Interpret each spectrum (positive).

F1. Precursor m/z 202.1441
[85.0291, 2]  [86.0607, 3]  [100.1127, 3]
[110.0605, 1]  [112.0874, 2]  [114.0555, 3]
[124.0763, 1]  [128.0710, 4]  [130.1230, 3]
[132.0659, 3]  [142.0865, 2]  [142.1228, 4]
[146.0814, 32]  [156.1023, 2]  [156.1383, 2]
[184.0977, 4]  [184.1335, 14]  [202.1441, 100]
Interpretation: Ion formula C10H20NO3+; adduct and structure open. (p = 0.99). Retention time: 1.1 min.
Peak assignments: 202.1441 C10H20NO3+ precursor | 184.1335 C10H18NO2+ (H2O lost) | 156.1383 C9H18NO+ (CH2O2 lost) | 156.1023 C8H14NO2+ (C2H6O lost) | 146.0814 C6H12NO3+ (C4H8 lost) | 142.1228 C8H16NO+ (C2H4O2 lost) | 142.0865 C7H12NO2+ (C3H8O lost) | 132.0659 C5H10NO3+ (C5H10 lost) | 130.1230 C7H16NO+ (C3H4O2 lost) | 128.0710 C6H10NO2+ (C4H10O lost) | 124.0763 C7H10NO+ (C3H10O2 lost) | 114.0555 C5H8NO2+ (C5H12O lost) | 110.0605 C6H8NO+ (C4H12O2 lost) | 100.1127 C6H14N+ | 86.0607 C4H8NO+ | 85.0291 C4H5O2+

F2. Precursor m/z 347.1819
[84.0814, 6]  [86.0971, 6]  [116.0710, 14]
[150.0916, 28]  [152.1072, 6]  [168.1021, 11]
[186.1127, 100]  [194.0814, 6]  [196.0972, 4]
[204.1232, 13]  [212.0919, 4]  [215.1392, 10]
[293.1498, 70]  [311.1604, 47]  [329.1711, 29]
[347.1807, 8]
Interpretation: Ion C15H27N2O7+, likely [M+H]+ of C15H26N2O7; structure open. Likely class: Carboxylic acids and derivatives. (p = 0.76). Retention time: 1.1 min.
Peak assignments: 347.1807 C15H27N2O7+ precursor | 329.1711 C15H25N2O6+ (H2O lost) | 311.1604 C15H23N2O5+ (2 H2O lost) | 293.1498 C15H21N2O4+ (3 H2O lost) | 215.1392 C10H19N2O3+ | 204.1232 C9H18NO4+ | 186.1127 C9H16NO3+ | 168.1021 C9H14NO2+ | 152.1072 C9H14NO+ | 150.0916 C9H12NO+ | 116.0710 C5H10NO2+ | 86.0971 C5H12N+ | 84.0814 C5H10N+

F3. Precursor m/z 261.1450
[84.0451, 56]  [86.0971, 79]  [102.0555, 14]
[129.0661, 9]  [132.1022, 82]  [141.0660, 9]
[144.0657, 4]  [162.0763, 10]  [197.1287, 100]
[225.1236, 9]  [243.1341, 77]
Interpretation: Ion C11H21N2O5+, likely [M+H]+ of C11H20N2O5; structure open. Likely class: Carboxylic acids and derivatives. (p = 0.97). Retention time: 1.1 min.
Peak assignments: 243.1341 C11H19N2O4+ (H2O lost) | 225.1236 C11H17N2O3+ (2 H2O lost) | 197.1287 C10H17N2O2+ (CH2O2 + H2O lost) | 162.0763 C6H12NO4+ (C5H9NO lost) | 144.0657 C6H10NO3+ | 141.0660 C6H9N2O2+ | 132.1022 C6H14NO2+ | 129.0661 C5H9N2O2+ | 102.0555 C4H8NO2+ | 86.0971 C5H12N+ | 84.0451 C4H6NO+
Candidates for C11H20N2O5 [M+H]+, with the chance of each: Glu-Leu, CC(C)CC(NC(=O)C(N)CCC(=O)O)C(=O)O, p=0.50 | glutamylisoleucine, CCC(C)C(NC(=O)C(N)CCC(=O)O)C(=O)O, p=0.04 | not listed, p=0.46

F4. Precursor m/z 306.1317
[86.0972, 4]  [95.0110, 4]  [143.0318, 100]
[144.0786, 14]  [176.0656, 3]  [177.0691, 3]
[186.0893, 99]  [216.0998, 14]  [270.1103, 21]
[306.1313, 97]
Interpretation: Ion C14H21NNaO5+, likely [M+Na]+ of C14H21NO5; structure open. (p = 0.99). Retention time: 1.1 min.
Peak assignments: 306.1313 C14H21NNaO5+ precursor | 216.0998 C11H15NNaO2+ (C3H6O3 lost) | 186.0893 C10H13NNaO+ | 144.0786 C8H11NNa+ | 143.0318 C4H8NaO4+ | 95.0110 C3H4NaO2+ | 86.0972 C5H12N+
Candidates for C14H21NO5 [M+Na]+, with the chance of each: 3,4,5,6-tetrahydroxy-2-(2-phenylethylamino)hexanal, O=CC(NCCc1ccccc1)C(O)C(O)C(O)CO, p=0.17 | not listed, p=0.83

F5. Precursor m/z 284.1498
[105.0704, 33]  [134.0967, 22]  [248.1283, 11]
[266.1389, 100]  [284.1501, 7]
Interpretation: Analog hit: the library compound | OCC(O)C(O)C(O)C(CO)NCCc1ccccc1 | [M+H]+ | delta -2.0157 | -H2. So [M+H]+ of C14H21NO5. Likely change: two fewer hydrogens (one more ring or double bond). Retention time: 1.1 min.
Peak assignments: 284.1501 C14H22NO5+ precursor | 266.1389 C14H20NO4+ (H2O lost) | 248.1283 C14H18NO3+ (2 H2O lost) | 134.0967 C9H12N+ | 105.0704 C8H9+

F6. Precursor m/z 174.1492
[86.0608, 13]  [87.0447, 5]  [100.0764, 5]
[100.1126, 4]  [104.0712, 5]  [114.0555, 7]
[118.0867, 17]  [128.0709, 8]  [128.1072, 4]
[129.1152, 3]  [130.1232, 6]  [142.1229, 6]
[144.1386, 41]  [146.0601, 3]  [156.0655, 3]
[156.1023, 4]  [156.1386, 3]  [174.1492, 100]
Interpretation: Ion C9H20NO2+, likely [M+H]+ of C9H19NO2; structure open. (p = 0.73). Retention time: 1.1 min.
Peak assignments: 174.1492 C9H20NO2+ precursor | 156.1386 C9H18NO+ (H2O lost) | 144.1386 C8H18NO+ (CH2O lost) | 142.1229 C8H16NO+ (CH4O lost) | 130.1232 C7H16NO+ (C2H4O lost) | 128.1072 C7H14NO+ (C2H6O lost) | 118.0867 C5H12NO2+ (C4H8 lost) | 104.0712 C4H10NO2+ (C5H10 lost) | 100.1126 C6H14N+ (C3H6O2 lost) | 100.0764 C5H10NO+ (C4H10O lost) | 87.0447 C4H7O2+ (C5H13N lost) | 86.0608 C4H8NO+ (C5H12O lost)

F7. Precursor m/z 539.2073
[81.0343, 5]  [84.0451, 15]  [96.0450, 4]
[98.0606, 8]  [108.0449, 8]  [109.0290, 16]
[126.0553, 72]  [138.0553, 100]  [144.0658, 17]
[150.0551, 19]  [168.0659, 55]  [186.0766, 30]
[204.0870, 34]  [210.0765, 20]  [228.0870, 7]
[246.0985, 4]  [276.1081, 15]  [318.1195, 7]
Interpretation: Putatively (NAG)(DAM)-None (C21H34N2O14, [M+H]+): CC(=O)NC1C(OC2C(COC(C)=O)OC(O)C(NC(C)=O)C2OC(C)C(=O)O)OC(CO)C(O)C1O. Class: Organic oxygen compounds / Organooxygen compounds. Retention time: 1.1 min.
Peak assignments: 210.0765 C10H12NO4+ | 204.0870 C8H14NO5+ HexNAc oxonium | 186.0766 C8H12NO4+ | 168.0659 C8H10NO3+ | 150.0551 C8H8NO2+ | 144.0658 C6H10NO3+ | 138.0553 C7H8NO2+ | 126.0553 C6H8NO2+ | 109.0290 C6H5O2+ | 108.0449 C6H6NO+ | 84.0451 C4H6NO+

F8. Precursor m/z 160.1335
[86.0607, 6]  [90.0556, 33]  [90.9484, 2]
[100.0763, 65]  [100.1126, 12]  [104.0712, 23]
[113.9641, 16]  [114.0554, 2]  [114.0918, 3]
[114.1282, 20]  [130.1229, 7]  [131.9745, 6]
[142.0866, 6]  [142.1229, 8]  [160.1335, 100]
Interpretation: Ion formula C8H18NO2+; adduct and structure open. (p = 1.00). Retention time: 1.1 min.
Peak assignments: 160.1335 C8H18NO2+ precursor | 142.1229 C8H16NO+ (H2O lost) | 130.1229 C7H16NO+ (CH2O lost) | 114.1282 C7H16N+ (CH2O2 lost) | 114.0918 C6H12NO+ (C2H6O lost) | 104.0712 C4H10NO2+ (C4H8 lost) | 100.1126 C6H14N+ (C2H4O2 lost) | 100.0763 C5H10NO+ (C3H8O lost) | 90.0556 C3H8NO2+ (C5H10 lost) | 86.0607 C4H8NO+ (C4H10O lost)

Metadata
Sample origin: Mus musculus
Mass spectrometer: Q Exactive
Study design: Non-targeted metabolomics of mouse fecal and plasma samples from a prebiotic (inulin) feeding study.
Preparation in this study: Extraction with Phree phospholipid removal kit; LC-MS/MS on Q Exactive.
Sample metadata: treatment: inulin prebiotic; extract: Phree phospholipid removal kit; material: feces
Study: Plasma and Fecal Samples
